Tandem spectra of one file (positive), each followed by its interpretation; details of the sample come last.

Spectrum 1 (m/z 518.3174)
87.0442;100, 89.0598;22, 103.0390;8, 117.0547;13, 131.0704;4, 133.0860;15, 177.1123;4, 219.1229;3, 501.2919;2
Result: Likely formula C22H44O12 ([M+NH4]+, ion C22H48NO12+). Likely class: Carboxylic acids and derivatives. RT 297 s.
Ranked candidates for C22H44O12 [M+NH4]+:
  CC(=O)OCCOCCOCCOCCOCCOCCOCCOCCOCCOCCO (in silico) 0.21
  COC(=O)CCOCCOCCOCCOCCOCCOCCOCCOCCOCCO 0.03
  other 0.76
Assigned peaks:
  117.0547 = C5H9O3+
  103.0390 = C4H7O3+
  89.0598 = C4H9O2+
  87.0442 = C4H7O2+

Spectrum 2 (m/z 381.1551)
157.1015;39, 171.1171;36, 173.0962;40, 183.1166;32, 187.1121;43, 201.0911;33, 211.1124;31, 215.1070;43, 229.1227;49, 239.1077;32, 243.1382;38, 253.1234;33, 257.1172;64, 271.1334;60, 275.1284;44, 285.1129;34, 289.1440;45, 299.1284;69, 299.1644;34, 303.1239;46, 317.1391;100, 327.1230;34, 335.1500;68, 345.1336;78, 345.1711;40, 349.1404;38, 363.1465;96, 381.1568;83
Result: Likely formula C19H24O8 ([M+H]+, ion C19H25O8+). RT 297 s.
Assigned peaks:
  381.1568 = C19H25O8+ precursor
  345.1336 = C19H21O6+ (loss of 2 H2O)
  335.1500 = C18H23O6+ (loss of CH2O2)
  327.1230 = C19H19O5+ (loss of 3 H2O)
  317.1391 = C18H21O5+ (loss of CH2O2 + H2O)
  303.1239 = C17H19O5+ (loss of C2H6O3)
  299.1284 = C18H19O4+ (loss of CH6O4)
  289.1440 = C17H21O4+ (loss of C2H4O4)
  285.1129 = C17H17O4+ (loss of C2H8O4)
  275.1284 = C16H19O4+ (loss of C3H6O4)
  271.1334 = C17H19O3+ (loss of C2H6O5)
  257.1172 = C16H17O3+ (loss of C3H8O5)
  253.1234 = C17H17O2+ (loss of C2H8O6)
  243.1382 = C16H19O2+ (loss of C3H6O6)
  239.1077 = C16H15O2+ (loss of C3H10O6)
  229.1227 = C15H17O2+ (loss of C4H8O6)
  215.1070 = C14H15O2+ (loss of C5H10O6)
  211.1124 = C15H15O+ (loss of C4H10O7)
  201.0911 = C13H13O2+ (loss of C6H12O6)
  187.1121 = C13H15O+ (loss of C6H10O7)
  183.1166 = C14H15+ (loss of C5H10O8)
  173.0962 = C12H13O+
  171.1171 = C13H15+
  157.1015 = C12H13+

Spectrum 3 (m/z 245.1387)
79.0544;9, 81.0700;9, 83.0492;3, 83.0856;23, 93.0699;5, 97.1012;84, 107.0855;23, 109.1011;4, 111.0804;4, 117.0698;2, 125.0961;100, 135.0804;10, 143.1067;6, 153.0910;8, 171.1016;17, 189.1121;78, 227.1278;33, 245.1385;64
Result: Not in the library, but it fragments like Diethyl 2-methyl-3-oxosuccinate (CCOC(=O)C(=O)C(C)C(=O)OCC) offset by +42.0470 = +C3H6. 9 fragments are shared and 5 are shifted. Likely C12H20O5, observed as [M+H]+. The scaffold is a hypothesis. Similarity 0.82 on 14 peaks. RT 299 s.
Assigned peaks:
  245.1385 = C12H21O5+ precursor
  189.1121 = C9H17O4+ (loss of C3H4O)
  171.1016 = C9H15O3+ (loss of C3H6O2)
  153.0910 = C9H13O2+ (loss of C3H8O3)
  135.0804 = C9H11O+ (loss of C3H10O4)
  125.0961 = C8H13O+ (loss of C4H8O4)
  111.0804 = C7H11O+ (loss of C5H10O4)
  109.1011 = C8H13+ (loss of C4H8O5)
  107.0855 = C8H11+ (loss of C4H10O5)
  97.1012 = C7H13+ (loss of C5H8O5)
  93.0699 = C7H9+ (loss of C5H12O5)
  83.0856 = C6H11+ (loss of C6H10O5)
  81.0700 = C6H9+ (loss of C6H12O5)
  79.0544 = C6H7+ (loss of C6H14O5)

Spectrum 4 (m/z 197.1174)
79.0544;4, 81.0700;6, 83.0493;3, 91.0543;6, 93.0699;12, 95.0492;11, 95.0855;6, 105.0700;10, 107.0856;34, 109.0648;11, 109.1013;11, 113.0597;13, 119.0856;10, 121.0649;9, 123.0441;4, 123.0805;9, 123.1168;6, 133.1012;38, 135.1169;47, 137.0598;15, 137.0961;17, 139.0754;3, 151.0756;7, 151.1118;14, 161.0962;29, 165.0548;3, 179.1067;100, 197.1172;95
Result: [M+H]+ of Loliolide (C11H16O3); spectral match. CC1(C)CC(O)CC2(C)OC(=O)C=C12. Belongs to Organoheterocyclic compounds > Benzofurans. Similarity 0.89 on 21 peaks. RT 301 s.
Assigned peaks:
  197.1172 = C11H17O3+ precursor
  179.1067 = C11H15O2+ (loss of H2O)
  161.0962 = C11H13O+ (loss of 2 H2O)
  151.1118 = C10H15O+ (loss of CH2O2)
  151.0756 = C9H11O2+ (loss of C2H6O)
  137.0961 = C9H13O+ (loss of C2H4O2)
  137.0598 = C8H9O2+ (loss of C3H8O)
  135.1169 = C10H15+ (loss of CH2O3)
  123.1168 = C9H15+ (loss of C2H2O3)
  123.0805 = C8H11O+ (loss of C3H6O2)
  123.0441 = C7H7O2+ (loss of C4H10O)
  121.0649 = C8H9O+ (loss of C3H8O2)
  119.0856 = C9H11+ (loss of C2H6O3)
  113.0597 = C6H9O2+ (loss of C5H8O)
  109.1013 = C8H13+ (loss of C3H4O3)
  109.0648 = C7H9O+ (loss of C4H8O2)
  107.0856 = C8H11+ (loss of C3H6O3)
  105.0700 = C8H9+ (loss of C3H8O3)
  95.0855 = C7H11+ (loss of C4H6O3)
  95.0492 = C6H7O+ (loss of C5H10O2)
  93.0699 = C7H9+ (loss of C4H8O3)
  91.0543 = C7H7+ (loss of C4H10O3)
  83.0493 = C5H7O+ (loss of C6H10O2)
  81.0700 = C6H9+ (loss of C5H8O3)
  79.0544 = C6H7+ (loss of C5H10O3)

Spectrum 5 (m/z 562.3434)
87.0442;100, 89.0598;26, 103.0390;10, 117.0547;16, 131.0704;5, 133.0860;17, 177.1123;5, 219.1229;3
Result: Likely formula C24H48O13 ([M+NH4]+, ion C24H52NO13+). Likely class: Organooxygen compounds. RT 308 s.
Ranked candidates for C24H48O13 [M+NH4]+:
  CC(=O)OCCOCCOCCOCCOCCOCCOCCOCCOCCOCCOCCO (in silico) 0.22
  other 0.78
Assigned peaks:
  177.1123 = C8H17O4+
  131.0704 = C6H11O3+
  117.0547 = C5H9O3+
  103.0390 = C4H7O3+
  89.0598 = C4H9O2+
  87.0442 = C4H7O2+

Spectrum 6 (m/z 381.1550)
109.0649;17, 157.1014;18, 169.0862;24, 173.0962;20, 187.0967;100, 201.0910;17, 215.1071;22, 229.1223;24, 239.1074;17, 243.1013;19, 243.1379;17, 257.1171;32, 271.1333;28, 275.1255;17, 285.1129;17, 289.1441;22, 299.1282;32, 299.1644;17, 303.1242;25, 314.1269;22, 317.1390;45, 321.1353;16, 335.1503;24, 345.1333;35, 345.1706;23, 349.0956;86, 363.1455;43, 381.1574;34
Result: Likely formula C19H24O8 ([M+H]+, ion C19H25O8+). RT 308 s.
Assigned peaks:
  381.1574 = C19H25O8+ precursor
  345.1333 = C19H21O6+ (loss of 2 H2O)
  317.1390 = C18H21O5+ (loss of CH2O2 + H2O)
  299.1282 = C18H19O4+ (loss of CH6O4)
  289.1441 = C17H21O4+ (loss of C2H4O4)
  285.1129 = C17H17O4+ (loss of C2H8O4)
  271.1333 = C17H19O3+ (loss of C2H6O5)
  257.1171 = C16H17O3+ (loss of C3H8O5)
  243.1379 = C16H19O2+ (loss of C3H6O6)
  243.1013 = C15H15O3+ (loss of C4H10O5)
  239.1074 = C16H15O2+ (loss of C3H10O6)
  229.1223 = C15H17O2+ (loss of C4H8O6)
  215.1071 = C14H15O2+ (loss of C5H10O6)
  201.0910 = C13H13O2+ (loss of C6H12O6)
  187.0967 = C9H15O4+ (loss of C10H10O4)
  173.0962 = C12H13O+
  169.0862 = C9H13O3+
  157.1014 = C12H13+
  109.0649 = C7H9O+

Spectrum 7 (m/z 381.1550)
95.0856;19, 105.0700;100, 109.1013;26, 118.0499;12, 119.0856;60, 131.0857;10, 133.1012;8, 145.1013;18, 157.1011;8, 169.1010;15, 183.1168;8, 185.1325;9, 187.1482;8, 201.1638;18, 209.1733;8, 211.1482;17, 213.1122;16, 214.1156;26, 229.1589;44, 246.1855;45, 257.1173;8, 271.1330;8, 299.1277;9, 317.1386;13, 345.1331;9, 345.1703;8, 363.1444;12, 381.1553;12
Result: Likely formula C19H24O8 ([M+H]+, ion C19H25O8+). RT 321 s.
Assigned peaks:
  381.1553 = C19H25O8+ precursor
  363.1444 = C19H23O7+ (loss of H2O)
  345.1331 = C19H21O6+ (loss of 2 H2O)
  317.1386 = C18H21O5+ (loss of CH2O2 + H2O)
  299.1277 = C18H19O4+ (loss of CH6O4)
  271.1330 = C17H19O3+ (loss of C2H6O5)
  257.1173 = C16H17O3+ (loss of C3H8O5)
  229.1589 = C16H21O+ (loss of C3H4O7)
  213.1122 = C11H17O4+ (loss of C8H8O4)
  211.1482 = C16H19+ (loss of C3H6O8)
  201.1638 = C15H21+ (loss of C4H4O8)
  187.1482 = C14H19+ (loss of C5H6O8)
  185.1325 = C14H17+ (loss of C5H8O8)
  183.1168 = C14H15+ (loss of C5H10O8)
  169.1010 = C13H13+
  157.1011 = C12H13+
  145.1013 = C11H13+
  131.0857 = C10H11+
  119.0856 = C9H11+
  109.1013 = C8H13+
  105.0700 = C8H9+
  95.0856 = C7H11+

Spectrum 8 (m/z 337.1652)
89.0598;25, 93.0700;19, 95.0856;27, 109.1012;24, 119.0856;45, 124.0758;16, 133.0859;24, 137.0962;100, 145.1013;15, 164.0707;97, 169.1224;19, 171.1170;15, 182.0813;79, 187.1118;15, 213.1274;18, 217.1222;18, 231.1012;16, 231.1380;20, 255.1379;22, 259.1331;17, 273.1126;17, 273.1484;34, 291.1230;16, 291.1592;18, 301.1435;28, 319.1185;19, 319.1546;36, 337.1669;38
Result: Likely formula C18H24O6 ([M+H]+, ion C18H25O6+). RT 322 s.
Assigned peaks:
  337.1669 = C18H25O6+ precursor
  319.1546 = C18H23O5+ (loss of H2O)
  301.1435 = C18H21O4+ (loss of 2 H2O)
  291.1592 = C17H23O4+ (loss of CH2O2)
  291.1230 = C16H19O5+ (loss of C2H6O)
  273.1484 = C17H21O3+ (loss of CH2O2 + H2O)
  273.1126 = C16H17O4+ (loss of C2H8O2)
  259.1331 = C16H19O3+ (loss of C2H6O3)
  255.1379 = C17H19O2+ (loss of CH6O4)
  231.1380 = C15H19O2+ (loss of C3H6O4)
  231.1012 = C14H15O3+ (loss of C4H10O3)
  217.1222 = C14H17O2+ (loss of C4H8O4)
  213.1274 = C15H17O+ (loss of C3H8O5)
  187.1118 = C13H15O+ (loss of C5H10O5)
  171.1170 = C13H15+ (loss of C5H10O6)
  169.1224 = C10H17O2+ (loss of C8H8O4)
  145.1013 = C11H13+ (loss of C7H12O6)
  137.0962 = C9H13O+
  119.0856 = C9H11+
  109.1012 = C8H13+
  95.0856 = C7H11+
  93.0700 = C7H9+
  89.0598 = C4H9O2+

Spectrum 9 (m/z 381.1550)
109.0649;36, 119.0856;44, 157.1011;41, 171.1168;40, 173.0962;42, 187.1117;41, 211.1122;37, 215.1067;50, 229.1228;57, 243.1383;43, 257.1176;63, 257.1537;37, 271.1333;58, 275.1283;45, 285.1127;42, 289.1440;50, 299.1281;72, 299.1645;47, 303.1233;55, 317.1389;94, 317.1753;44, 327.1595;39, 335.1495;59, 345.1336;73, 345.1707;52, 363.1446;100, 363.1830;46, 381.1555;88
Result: Likely formula C19H24O8 ([M+H]+, ion C19H25O8+). RT 327 s.
Assigned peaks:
  381.1555 = C19H25O8+ precursor
  363.1446 = C19H23O7+ (loss of H2O)
  345.1336 = C19H21O6+ (loss of 2 H2O)
  335.1495 = C18H23O6+ (loss of CH2O2)
  317.1389 = C18H21O5+ (loss of CH2O2 + H2O)
  303.1233 = C17H19O5+ (loss of C2H6O3)
  299.1281 = C18H19O4+ (loss of CH6O4)
  289.1440 = C17H21O4+ (loss of C2H4O4)
  285.1127 = C17H17O4+ (loss of C2H8O4)
  275.1283 = C16H19O4+ (loss of C3H6O4)
  271.1333 = C17H19O3+ (loss of C2H6O5)
  257.1537 = C17H21O2+ (loss of C2H4O6)
  257.1176 = C16H17O3+ (loss of C3H8O5)
  243.1383 = C16H19O2+ (loss of C3H6O6)
  229.1228 = C15H17O2+ (loss of C4H8O6)
  215.1067 = C14H15O2+ (loss of C5H10O6)
  211.1122 = C15H15O+ (loss of C4H10O7)
  187.1117 = C13H15O+ (loss of C6H10O7)
  173.0962 = C12H13O+
  171.1168 = C13H15+
  157.1011 = C12H13+
  119.0856 = C9H11+
  109.0649 = C7H9O+

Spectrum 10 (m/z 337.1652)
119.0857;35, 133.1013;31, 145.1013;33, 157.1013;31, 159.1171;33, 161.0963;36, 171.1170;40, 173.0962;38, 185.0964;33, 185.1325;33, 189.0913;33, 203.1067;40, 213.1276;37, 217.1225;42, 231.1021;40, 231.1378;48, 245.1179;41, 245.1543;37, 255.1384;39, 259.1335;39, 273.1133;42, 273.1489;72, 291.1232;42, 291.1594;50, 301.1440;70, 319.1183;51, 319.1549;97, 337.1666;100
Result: Likely formula C18H24O6 ([M+H]+, ion C18H25O6+). RT 330 s.
Assigned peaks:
  337.1666 = C18H25O6+ precursor
  319.1549 = C18H23O5+ (loss of H2O)
  301.1440 = C18H21O4+ (loss of 2 H2O)
  291.1594 = C17H23O4+ (loss of CH2O2)
  291.1232 = C16H19O5+ (loss of C2H6O)
  273.1489 = C17H21O3+ (loss of CH2O2 + H2O)
  273.1133 = C16H17O4+ (loss of C2H8O2)
  259.1335 = C16H19O3+ (loss of C2H6O3)
  255.1384 = C17H19O2+ (loss of CH6O4)
  245.1543 = C16H21O2+ (loss of C2H4O4)
  245.1179 = C15H17O3+ (loss of C3H8O3)
  231.1378 = C15H19O2+ (loss of C3H6O4)
  231.1021 = C14H15O3+ (loss of C4H10O3)
  217.1225 = C14H17O2+ (loss of C4H8O4)
  213.1276 = C15H17O+ (loss of C3H8O5)
  203.1067 = C13H15O2+ (loss of C5H10O4)
  189.0913 = C12H13O2+ (loss of C6H12O4)
  185.1325 = C14H17+ (loss of C4H8O6)
  185.0964 = C13H13O+ (loss of C5H12O5)
  173.0962 = C12H13O+ (loss of C6H12O5)
  171.1170 = C13H15+ (loss of C5H10O6)
  161.0963 = C11H13O+ (loss of C7H12O5)
  159.1171 = C12H15+ (loss of C6H10O6)
  157.1013 = C12H13+ (loss of C6H12O6)
  145.1013 = C11H13+ (loss of C7H12O6)
  119.0857 = C9H11+

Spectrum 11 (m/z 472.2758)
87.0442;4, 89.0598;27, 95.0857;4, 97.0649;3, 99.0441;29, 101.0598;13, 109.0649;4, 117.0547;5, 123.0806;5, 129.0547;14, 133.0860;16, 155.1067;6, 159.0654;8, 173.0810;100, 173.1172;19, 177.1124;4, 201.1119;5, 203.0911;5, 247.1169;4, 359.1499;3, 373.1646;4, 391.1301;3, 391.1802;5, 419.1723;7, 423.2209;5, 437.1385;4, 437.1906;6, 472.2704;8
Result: Likely formula C20H38O11 ([M+NH4]+, ion C20H42NO11+). RT 332 s.
Ranked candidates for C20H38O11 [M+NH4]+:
  COC(=O)CCCC(=O)OCCOCCOCCOCCOCCOCCOCCO (in silico) 0.11
  O=C(O)CCCCC(=O)OCCOCCOCCOCCOCCOCCOCCO 0.05
  other 0.84
Assigned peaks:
  472.2704 = C20H42NO11+ precursor
  247.1169 = C11H19O6+
  203.0911 = C9H15O5+
  201.1119 = C10H17O4+
  177.1124 = C8H17O4+
  173.1172 = C9H17O3+
  173.0810 = C8H13O4+
  159.0654 = C7H11O4+
  155.1067 = C9H15O2+
  129.0547 = C6H9O3+
  123.0806 = C8H11O+
  117.0547 = C5H9O3+
  101.0598 = C5H9O2+
  99.0441 = C5H7O2+
  89.0598 = C4H9O2+
  87.0442 = C4H7O2+

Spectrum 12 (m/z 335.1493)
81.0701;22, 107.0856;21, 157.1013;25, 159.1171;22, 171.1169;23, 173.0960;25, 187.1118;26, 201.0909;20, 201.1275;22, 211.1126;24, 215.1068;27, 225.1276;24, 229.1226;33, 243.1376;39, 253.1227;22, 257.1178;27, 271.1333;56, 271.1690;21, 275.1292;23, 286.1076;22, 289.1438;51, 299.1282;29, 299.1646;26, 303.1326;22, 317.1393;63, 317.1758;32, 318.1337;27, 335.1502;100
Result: Likely formula C18H22O6 ([M+H]+, ion C18H23O6+). RT 337 s.
Assigned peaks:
  335.1502 = C18H23O6+ precursor
  317.1393 = C18H21O5+ (loss of H2O)
  299.1282 = C18H19O4+ (loss of 2 H2O)
  289.1438 = C17H21O4+ (loss of CH2O2)
  271.1333 = C17H19O3+ (loss of CH2O2 + H2O)
  257.1178 = C16H17O3+ (loss of C2H6O3)
  253.1227 = C17H17O2+ (loss of CH6O4)
  243.1376 = C16H19O2+ (loss of C2H4O4)
  229.1226 = C15H17O2+ (loss of C3H6O4)
  225.1276 = C16H17O+ (loss of C2H6O5)
  215.1068 = C14H15O2+ (loss of C4H8O4)
  211.1126 = C15H15O+ (loss of C3H8O5)
  201.1275 = C14H17O+ (loss of C4H6O5)
  201.0909 = C13H13O2+ (loss of C5H10O4)
  187.1118 = C13H15O+ (loss of C5H8O5)
  173.0960 = C12H13O+ (loss of C6H10O5)
  171.1169 = C13H15+ (loss of C5H8O6)
  159.1171 = C12H15+ (loss of C6H8O6)
  157.1013 = C12H13+ (loss of C6H10O6)
  107.0856 = C8H11+
  81.0701 = C6H9+

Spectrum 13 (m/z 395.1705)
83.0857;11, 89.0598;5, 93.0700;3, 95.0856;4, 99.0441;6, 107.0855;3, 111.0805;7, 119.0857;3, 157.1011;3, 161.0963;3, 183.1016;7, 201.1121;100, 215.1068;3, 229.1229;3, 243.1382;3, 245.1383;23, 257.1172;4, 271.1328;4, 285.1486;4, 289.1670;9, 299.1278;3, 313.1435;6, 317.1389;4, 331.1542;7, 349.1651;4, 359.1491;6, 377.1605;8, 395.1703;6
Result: Likely formula C20H26O8 ([M+H]+, ion C20H27O8+). RT 341 s.
Assigned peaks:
  395.1703 = C20H27O8+ precursor
  377.1605 = C20H25O7+ (loss of H2O)
  359.1491 = C20H23O6+ (loss of 2 H2O)
  331.1542 = C19H23O5+ (loss of CH2O2 + H2O)
  313.1435 = C19H21O4+ (loss of CH6O4)
  285.1486 = C18H21O3+ (loss of C2H6O5)
  271.1328 = C17H19O3+ (loss of C3H8O5)
  245.1383 = C12H21O5+ (loss of C8H6O3)
  201.1121 = C10H17O4+ (loss of C10H10O4)
  183.1016 = C10H15O3+
  111.0805 = C7H11O+
  99.0441 = C5H7O2+
  89.0598 = C4H9O2+
  83.0857 = C6H11+

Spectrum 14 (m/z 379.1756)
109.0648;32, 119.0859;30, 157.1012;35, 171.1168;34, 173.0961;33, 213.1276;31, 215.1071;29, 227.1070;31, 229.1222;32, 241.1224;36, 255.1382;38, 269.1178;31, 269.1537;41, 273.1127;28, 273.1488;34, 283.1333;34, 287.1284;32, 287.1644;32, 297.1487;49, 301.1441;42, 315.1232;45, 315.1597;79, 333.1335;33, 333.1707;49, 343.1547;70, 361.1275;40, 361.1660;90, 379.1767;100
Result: Likely formula C20H26O7 ([M+H]+, ion C20H27O7+). RT 341 s.
Assigned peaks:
  379.1767 = C20H27O7+ precursor
  361.1660 = C20H25O6+ (loss of H2O)
  343.1547 = C20H23O5+ (loss of 2 H2O)
  333.1707 = C19H25O5+ (loss of CH2O2)
  333.1335 = C18H21O6+ (loss of C2H6O)
  315.1597 = C19H23O4+ (loss of CH2O2 + H2O)
  315.1232 = C18H19O5+ (loss of C2H8O2)
  301.1441 = C18H21O4+ (loss of C2H6O3)
  297.1487 = C19H21O3+ (loss of CH6O4)
  287.1644 = C18H23O3+ (loss of C2H4O4)
  287.1284 = C17H19O4+ (loss of C3H8O3)
  283.1333 = C18H19O3+ (loss of C2H8O4)
  273.1488 = C17H21O3+ (loss of C3H6O4)
  273.1127 = C16H17O4+ (loss of C4H10O3)
  269.1537 = C18H21O2+ (loss of C2H6O5)
  269.1178 = C17H17O3+ (loss of C3H10O4)
  255.1382 = C17H19O2+ (loss of C3H8O5)
  241.1224 = C16H17O2+ (loss of C4H10O5)
  229.1222 = C15H17O2+ (loss of C5H10O5)
  227.1070 = C15H15O2+ (loss of C5H12O5)
  215.1071 = C14H15O2+ (loss of C6H12O5)
  213.1276 = C15H17O+ (loss of C5H10O6)
  173.0961 = C12H13O+
  171.1168 = C13H15+
  157.1012 = C12H13+
  119.0859 = C9H11+
  109.0648 = C7H9O+

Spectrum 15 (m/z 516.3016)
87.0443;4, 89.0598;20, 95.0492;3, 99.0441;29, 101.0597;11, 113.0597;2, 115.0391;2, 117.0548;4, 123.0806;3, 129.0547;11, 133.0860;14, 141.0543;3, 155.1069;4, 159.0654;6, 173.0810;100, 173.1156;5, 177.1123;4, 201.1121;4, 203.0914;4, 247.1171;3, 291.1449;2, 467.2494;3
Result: Likely formula C22H42O12 ([M+NH4]+, ion C22H46NO12+). RT 341 s.
Ranked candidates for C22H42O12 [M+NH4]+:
  COC(=O)CCCC(=O)OCCOCCOCCOCCOCCOCCOCCOCCO (in silico) 0.08
  O=C(O)CCCCC(=O)OCCOCCOCCOCCOCCOCCOCCOCCO 0.05
  O=C(CCCCC(=O)OCCOCCOCCOCCO)OCCOCCOCCOCCO 0.04
  other 0.83
Assigned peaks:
  201.1121 = C10H17O4+
  173.0810 = C8H13O4+
  159.0654 = C7H11O4+
  155.1069 = C9H15O2+
  129.0547 = C6H9O3+
  101.0597 = C5H9O2+
  99.0441 = C5H7O2+
  89.0598 = C4H9O2+
  87.0443 = C4H7O2+

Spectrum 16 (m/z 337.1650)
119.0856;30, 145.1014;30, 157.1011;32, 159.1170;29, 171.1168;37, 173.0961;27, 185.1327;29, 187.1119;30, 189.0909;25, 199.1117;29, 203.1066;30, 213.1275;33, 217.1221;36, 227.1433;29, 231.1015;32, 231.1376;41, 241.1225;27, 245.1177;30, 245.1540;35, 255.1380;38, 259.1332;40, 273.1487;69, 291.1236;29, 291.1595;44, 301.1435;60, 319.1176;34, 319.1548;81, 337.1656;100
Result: Likely formula C18H24O6 ([M+H]+, ion C18H25O6+). RT 345 s.
Assigned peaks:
  337.1656 = C18H25O6+ precursor
  319.1548 = C18H23O5+ (loss of H2O)
  301.1435 = C18H21O4+ (loss of 2 H2O)
  291.1595 = C17H23O4+ (loss of CH2O2)
  291.1236 = C16H19O5+ (loss of C2H6O)
  273.1487 = C17H21O3+ (loss of CH2O2 + H2O)
  259.1332 = C16H19O3+ (loss of C2H6O3)
  255.1380 = C17H19O2+ (loss of CH6O4)
  245.1540 = C16H21O2+ (loss of C2H4O4)
  245.1177 = C15H17O3+ (loss of C3H8O3)
  241.1225 = C16H17O2+ (loss of C2H8O4)
  231.1376 = C15H19O2+ (loss of C3H6O4)
  231.1015 = C14H15O3+ (loss of C4H10O3)
  227.1433 = C16H19O+ (loss of C2H6O5)
  217.1221 = C14H17O2+ (loss of C4H8O4)
  213.1275 = C15H17O+ (loss of C3H8O5)
  203.1066 = C13H15O2+ (loss of C5H10O4)
  199.1117 = C14H15O+ (loss of C4H10O5)
  189.0909 = C12H13O2+ (loss of C6H12O4)
  187.1119 = C13H15O+ (loss of C5H10O5)
  185.1327 = C14H17+ (loss of C4H8O6)
  173.0961 = C12H13O+ (loss of C6H12O5)
  171.1168 = C13H15+ (loss of C5H10O6)
  159.1170 = C12H15+ (loss of C6H10O6)
  157.1011 = C12H13+ (loss of C6H12O6)
  145.1014 = C11H13+ (loss of C7H12O6)
  119.0856 = C9H11+

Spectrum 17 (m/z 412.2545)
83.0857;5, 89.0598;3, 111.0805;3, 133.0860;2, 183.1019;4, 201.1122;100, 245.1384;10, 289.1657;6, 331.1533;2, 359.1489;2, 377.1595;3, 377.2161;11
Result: Likely formula C18H34O9 ([M+NH4]+, ion C18H38NO9+). RT 346 s.
Ranked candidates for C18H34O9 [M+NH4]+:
  O=C(O)CCCCCCC(=O)OCCOCCOCCOCCOCCO (in silico) 0.20
  other 0.80
Assigned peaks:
  201.1122 = C10H17O4+
  183.1019 = C10H15O3+
  83.0857 = C6H11+

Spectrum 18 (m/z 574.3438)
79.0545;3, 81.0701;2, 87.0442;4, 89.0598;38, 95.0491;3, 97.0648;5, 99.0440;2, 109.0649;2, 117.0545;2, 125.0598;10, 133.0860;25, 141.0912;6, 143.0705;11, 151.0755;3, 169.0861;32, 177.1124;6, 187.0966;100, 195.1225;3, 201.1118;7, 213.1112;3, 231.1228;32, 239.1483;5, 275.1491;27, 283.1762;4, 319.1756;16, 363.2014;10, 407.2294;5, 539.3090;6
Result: Likely formula C25H48O13 ([M+NH4]+, ion C25H52NO13+). RT 346 s.
Ranked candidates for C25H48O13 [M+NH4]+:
  O=C(O)CCCCCC(=O)OCCOCCOCCOCCOCCOCCOCCOCCOCCO (in silico) 0.19
  other 0.81
Assigned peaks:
  275.1491 = C13H23O6+
  239.1483 = C10H23O6+
  231.1228 = C11H19O5+
  201.1118 = C10H17O4+
  187.0966 = C9H15O4+
  177.1124 = C8H17O4+
  169.0861 = C9H13O3+
  143.0705 = C7H11O3+
  141.0912 = C8H13O2+
  125.0598 = C7H9O2+
  97.0648 = C6H9O+
  89.0598 = C4H9O2+
  87.0442 = C4H7O2+

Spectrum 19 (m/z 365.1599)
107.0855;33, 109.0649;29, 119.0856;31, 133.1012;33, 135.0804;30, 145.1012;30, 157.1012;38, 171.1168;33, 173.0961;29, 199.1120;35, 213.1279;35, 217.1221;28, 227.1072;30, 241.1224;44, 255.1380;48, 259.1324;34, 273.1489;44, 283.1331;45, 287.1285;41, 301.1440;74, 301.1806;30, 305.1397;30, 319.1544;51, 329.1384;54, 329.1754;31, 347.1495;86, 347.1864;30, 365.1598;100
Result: Likely formula C19H24O7 ([M+H]+, ion C19H25O7+). RT 347 s.
Assigned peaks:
  365.1598 = C19H25O7+ precursor
  347.1495 = C19H23O6+ (loss of H2O)
  329.1384 = C19H21O5+ (loss of 2 H2O)
  319.1544 = C18H23O5+ (loss of CH2O2)
  301.1440 = C18H21O4+ (loss of CH2O2 + H2O)
  287.1285 = C17H19O4+ (loss of C2H6O3)
  283.1331 = C18H19O3+ (loss of CH6O4)
  273.1489 = C17H21O3+ (loss of C2H4O4)
  259.1324 = C16H19O3+ (loss of C3H6O4)
  255.1380 = C17H19O2+ (loss of C2H6O5)
  241.1224 = C16H17O2+ (loss of C3H8O5)
  227.1072 = C15H15O2+ (loss of C4H10O5)
  217.1221 = C14H17O2+ (loss of C5H8O5)
  213.1279 = C15H17O+ (loss of C4H8O6)
  199.1120 = C14H15O+ (loss of C5H10O6)
  173.0961 = C12H13O+ (loss of C7H12O6)
  171.1168 = C13H15+ (loss of C6H10O7)
  157.1012 = C12H13+
  145.1012 = C11H13+
  135.0804 = C9H11O+
  119.0856 = C9H11+
  109.0649 = C7H9O+
  107.0855 = C8H11+

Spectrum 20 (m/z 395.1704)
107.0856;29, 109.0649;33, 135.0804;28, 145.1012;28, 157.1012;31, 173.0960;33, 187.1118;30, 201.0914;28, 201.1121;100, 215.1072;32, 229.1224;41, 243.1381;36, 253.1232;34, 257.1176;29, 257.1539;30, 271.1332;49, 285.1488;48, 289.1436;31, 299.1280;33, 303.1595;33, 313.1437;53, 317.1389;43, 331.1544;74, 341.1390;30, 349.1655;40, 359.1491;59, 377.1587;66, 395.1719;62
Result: Likely formula C20H26O8 ([M+H]+, ion C20H27O8+). RT 348 s.
Assigned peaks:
  395.1719 = C20H27O8+ precursor
  377.1587 = C20H25O7+ (loss of H2O)
  359.1491 = C20H23O6+ (loss of 2 H2O)
  349.1655 = C19H25O6+ (loss of CH2O2)
  341.1390 = C20H21O5+ (loss of 3 H2O)
  331.1544 = C19H23O5+ (loss of CH2O2 + H2O)
  317.1389 = C18H21O5+ (loss of C2H6O3)
  313.1437 = C19H21O4+ (loss of CH6O4)
  303.1595 = C18H23O4+ (loss of C2H4O4)
  299.1280 = C18H19O4+ (loss of C2H8O4)
  289.1436 = C17H21O4+ (loss of C3H6O4)
  285.1488 = C18H21O3+ (loss of C2H6O5)
  271.1332 = C17H19O3+ (loss of C3H8O5)
  257.1539 = C17H21O2+ (loss of C3H6O6)
  257.1176 = C16H17O3+ (loss of C4H10O5)
  253.1232 = C17H17O2+ (loss of C3H10O6)
  243.1381 = C16H19O2+ (loss of C4H8O6)
  229.1224 = C15H17O2+ (loss of C5H10O6)
  215.1072 = C14H15O2+ (loss of C6H12O6)
  201.1121 = C10H17O4+ (loss of C10H10O4)
  201.0914 = C13H13O2+ (loss of C7H14O6)
  187.1118 = C13H15O+
  173.0960 = C12H13O+
  157.1012 = C12H13+
  145.1012 = C11H13+
  135.0804 = C9H11O+
  109.0649 = C7H9O+
  107.0856 = C8H11+

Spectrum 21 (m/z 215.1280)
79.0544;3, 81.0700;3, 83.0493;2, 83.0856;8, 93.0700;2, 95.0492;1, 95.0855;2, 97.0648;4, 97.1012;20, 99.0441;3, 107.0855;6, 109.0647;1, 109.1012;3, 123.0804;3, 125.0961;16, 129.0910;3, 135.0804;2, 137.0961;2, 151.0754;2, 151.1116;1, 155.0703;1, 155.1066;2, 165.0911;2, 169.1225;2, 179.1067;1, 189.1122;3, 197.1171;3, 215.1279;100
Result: Ion formula C11H19O4+; adduct and structure open. RT 349 s.
Assigned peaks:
  215.1279 = C11H19O4+ precursor
  197.1171 = C11H17O3+ (loss of H2O)
  189.1122 = C9H17O4+ (loss of C2H2)
  179.1067 = C11H15O2+ (loss of 2 H2O)
  169.1225 = C10H17O2+ (loss of CH2O2)
  165.0911 = C10H13O2+ (loss of CH6O2)
  155.1066 = C9H15O2+ (loss of C2H4O2)
  155.0703 = C8H11O3+ (loss of C3H8O)
  151.1116 = C10H15O+ (loss of CH2O2 + H2O)
  151.0754 = C9H11O2+ (loss of C2H8O2)
  137.0961 = C9H13O+ (loss of C2H6O3)
  135.0804 = C9H11O+ (loss of C2H8O3)
  129.0910 = C7H13O2+ (loss of C4H6O2)
  125.0961 = C8H13O+ (loss of C3H6O3)
  123.0804 = C8H11O+ (loss of C3H8O3)
  109.1012 = C8H13+ (loss of C3H6O4)
  109.0647 = C7H9O+ (loss of C4H10O3)
  107.0855 = C8H11+ (loss of C3H8O4)
  99.0441 = C5H7O2+ (loss of C6H12O2)
  97.1012 = C7H13+ (loss of C4H6O4)
  97.0648 = C6H9O+ (loss of C5H10O3)
  95.0855 = C7H11+ (loss of C4H8O4)
  95.0492 = C6H7O+ (loss of C5H12O3)
  93.0700 = C7H9+ (loss of C4H10O4)
  83.0856 = C6H11+ (loss of C5H8O4)
  83.0493 = C5H7O+ (loss of C6H12O3)
  81.0700 = C6H9+ (loss of C5H10O4)
  79.0544 = C6H7+ (loss of C5H12O4)

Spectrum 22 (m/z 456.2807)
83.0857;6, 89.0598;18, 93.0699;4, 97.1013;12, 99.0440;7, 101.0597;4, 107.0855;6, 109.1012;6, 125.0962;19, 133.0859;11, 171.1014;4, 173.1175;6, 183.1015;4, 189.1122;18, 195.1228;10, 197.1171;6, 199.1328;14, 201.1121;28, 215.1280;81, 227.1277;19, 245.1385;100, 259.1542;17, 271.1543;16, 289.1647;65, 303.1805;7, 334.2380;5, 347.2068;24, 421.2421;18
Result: Likely formula C20H38O10 ([M+NH4]+, ion C20H42NO10+). RT 349 s.
Assigned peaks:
  347.2068 = C17H31O7+ (loss of C3H11NO3)
  245.1385 = C12H21O5+
  227.1277 = C12H19O4+
  215.1280 = C11H19O4+
  201.1121 = C10H17O4+
  199.1328 = C11H19O3+
  197.1171 = C11H17O3+
  195.1228 = C8H19O5+
  189.1122 = C9H17O4+
  173.1175 = C9H17O3+
  171.1014 = C9H15O3+
  125.0962 = C8H13O+
  109.1012 = C8H13+
  107.0855 = C8H11+
  101.0597 = C5H9O2+
  99.0440 = C5H7O2+
  97.1013 = C7H13+
  89.0598 = C4H9O2+
  83.0857 = C6H11+

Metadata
Source given for the study: environmental samples
MS platform: Q Exactive
Material: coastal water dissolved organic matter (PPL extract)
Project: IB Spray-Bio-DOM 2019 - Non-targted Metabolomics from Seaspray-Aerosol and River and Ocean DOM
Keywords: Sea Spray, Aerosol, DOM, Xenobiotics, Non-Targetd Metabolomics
